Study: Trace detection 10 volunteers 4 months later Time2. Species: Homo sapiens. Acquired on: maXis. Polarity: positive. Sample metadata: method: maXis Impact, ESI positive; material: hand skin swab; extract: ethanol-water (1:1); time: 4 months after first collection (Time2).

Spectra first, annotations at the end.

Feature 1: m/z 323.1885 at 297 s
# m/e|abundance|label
83.0490|3|
84.0860|3|
85.0984|6|
95.0851|10|C7H11+
96.0902|4|
99.1169|5|C7H15+
109.0997|14|C8H13+
134.1098|4|
165.1628|4|C12H21+
183.1740|100|C12H23O+
184.1774|18|
185.1773|4|
289.2081|3|
323.1847|3|precursor
Feature 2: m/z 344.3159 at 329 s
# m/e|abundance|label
95.0859|16|C7H11+
144.9908|14|
163.0022|80|
227.2000|14|C14H27O2+
240.2275|19|
278.2852|25|C19H36N+
288.2698|11|
296.1787|9|
306.2791|12|
308.2951|100|C20H38NO+
309.2958|20|
326.3071|27|C20H40NO2+
327.3048|12|
344.3157|55|precursor
Feature 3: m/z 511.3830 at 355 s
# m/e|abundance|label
89.0593|18|C4H9O2+
90.0664|7|
133.0848|33|C6H13O3+
177.1115|30|C8H17O4+
185.1898|8|C12H25O+
229.2186|15|C14H29O2+
230.2211|7|
265.1678|8|
273.2411|12|C16H33O3+
371.2302|19|C16H35O9+
429.3198|100|C24H45O6+
430.3241|33|
488.7838|7|
511.3864|63|precursor
Feature 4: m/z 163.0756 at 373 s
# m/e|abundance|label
87.0557|1|
92.0480|1|
93.8632|2|
95.0431|4|
105.0324|42|C7H5O+
105.0552|5|
106.0358|4|
106.0550|1|
122.0520|3|
123.0434|4|C7H7O2+
140.0634|2|
144.0889|3|
163.0752|100|precursor
Feature 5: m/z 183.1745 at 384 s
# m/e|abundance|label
81.0683|26|C6H9+
83.0846|37|C6H11+
85.1004|61|C6H13+
95.0851|52|C7H11+
96.0899|24|
99.1181|13|C7H15+
109.1009|100|C8H13+
110.1020|15|
115.1133|12|C7H15O+
123.1140|20|
124.1232|13|
165.1623|38|C12H21+
168.0931|14|
183.1734|40|precursor
Feature 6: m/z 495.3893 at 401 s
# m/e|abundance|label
85.0994|18|C6H13+
89.0590|41|C4H9O2+
133.0856|82|C6H13O3+
169.1939|32|C12H25+
177.1123|48|C8H17O4+
213.2230|17|C14H29O+
221.1371|29|C10H21O5+
257.2488|27|C16H33O2+
301.2726|34|C18H37O3+
302.2767|17|
327.2032|54|C14H31O8+
427.2077|23|
451.3616|20|C24H51O7+
495.3897|100|precursor
Feature 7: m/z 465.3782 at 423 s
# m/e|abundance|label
89.0594|35|
112.1200|8|
133.0851|59|
134.0892|10|
177.1116|30|
178.1135|8|
183.2110|9|C13H27+
227.2370|13|C15H31O+
271.2643|18|C17H35O2+
283.1752|52|C12H27O7+
285.1849|10|
315.2839|12|
377.3268|8|C21H45O5+
465.3763|100|precursor
Feature 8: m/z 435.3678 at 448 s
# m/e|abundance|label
85.0967|7|
89.0592|18|
99.1146|5|
113.1306|9|C8H17+
133.0866|51|
134.0846|9|
151.0983|6|
177.1110|13|
197.2273|6|C14H29+
221.1398|5|
239.1491|44|C10H23O6+
240.1522|8|
285.2798|12|C18H37O2+
435.3689|100|precursor
Feature 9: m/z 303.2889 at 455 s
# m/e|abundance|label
85.1012|14|C6H13+
89.0585|52|
97.1025|7|C7H13+
107.0700|100|C4H11O3+
107.0947|8|
108.0715|12|
111.1191|9|
113.1246|7|
124.1254|9|
125.1341|14|C9H17+
141.1703|7|
179.1796|6|
197.2290|7|
261.1043|7|
Feature 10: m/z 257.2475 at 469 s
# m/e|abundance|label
81.0696|4|C6H9+
85.1005|4|C6H13+
89.0570|3|
97.0662|3|C6H9O+
97.1009|4|C7H13+
103.0757|14|C5H11O2+
117.0913|6|C6H13O2+
121.1016|4|C9H13+
131.1032|6|
145.1198|4|
149.1307|3|
187.1716|7|
224.1510|3|
257.2481|100|precursor
Feature 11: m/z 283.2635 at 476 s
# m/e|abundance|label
85.1002|30|C6H13+
93.0698|37|C7H9+
95.0849|41|C7H11+
97.1013|51|C7H13+
121.0986|60|
125.0958|31|C8H13O+
135.1152|62|C10H15+
139.1119|29|C9H15O+
149.1328|36|C11H17+
153.1264|24|C10H17O+
163.1499|31|
247.2439|82|C18H31+
265.2544|100|C18H33O+
283.2614|51|precursor
Feature 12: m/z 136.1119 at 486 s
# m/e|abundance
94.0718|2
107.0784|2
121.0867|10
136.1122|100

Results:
1 (323.1885): Ion C15H31O5S+, likely [M+H]+ of C15H30O5S; structure open.
Chance of each structure for C15H30O5S [M+H]+: 0.23 3-dodecanoyloxypropane-1-sulfonic acid, CCCCCCCCCCCC(=O)OCCCS(=O)(=O)O; 0.77 none of these
2 (344.3159): The ion is C20H42NO3+.
3 (511.3830): Ion C26H55O9+, likely [M+H]+ of C26H54O9; structure open. Likely class: Organooxygen compounds.
Chance of each structure for C26H54O9 [M+H]+: 0.48 CCCCCCCCCCOCCOCCOCCOCCOCCOCCOCCOCCO; 0.05 CC(C)CCCCCCCOCCOCCOCCOCCOCCOCCOCCOCCO; 0.03 CCCCCCC(CCC)OCCOCCOCCOCCOCCOCCOCCOCCO; 0.44 none of these
4 (163.0756): The ion is C10H11O2+. May be an in-source fragment.
5 (183.1745): The ion is C12H23O+.
6 (495.3893): Ion C26H55O8+, likely [M+H]+ of C26H54O8; structure open. Likely class: Organooxygen compounds.
Chance of each structure for C26H54O8 [M+H]+: 0.48 Dodecylheptaglycol, CCCCCCCCCCCCOCCOCCOCCOCCOCCOCCOCCO; 0.52 none of these
7 (465.3782): Ion C25H53O7+, likely [M+H]+ of C25H52O7; structure open.
Chance of each structure for C25H52O7 [M+H]+: 0.34 CCCCCCCCCCCCCOCCOCCOCCOCCOCCOCCO; 0.13 CC(C)CCCCCCCCCCOCCOCCOCCOCCOCCOCCO; 0.53 none of these
8 (435.3678): Ion C24H51O6+, likely [M+H]+ of C24H50O6; structure open. Likely class: Organooxygen compounds.
Chance of each structure for C24H50O6 [M+H]+: 0.47 CCCCCCCCCCCCCCOCCOCCOCCOCCOCCO; 0.53 none of these
9 (303.2889): Ion C18H39O3+, likely [M+H]+ of C18H38O3; structure open.
Chance of each structure for C18H38O3 [M+H]+: 0.52 2-(2-tetradecoxyethoxy)ethanol, CCCCCCCCCCCCCCOCCOCCO; 0.48 none of these
10 (257.2475): The ion is C16H33O2+. Likely class: Fatty Acyls.
Chance of each structure for C16H32O2 [M+H]+: 0.46 Methyl pentadecanoate, CCCCCCCCCCCCCCC(=O)OC; 0.54 none of these
11 (283.2635): The ion is C18H35O2+. Likely class: Fatty Acyls.
12 (136.1119): The ion is C9H14N+.
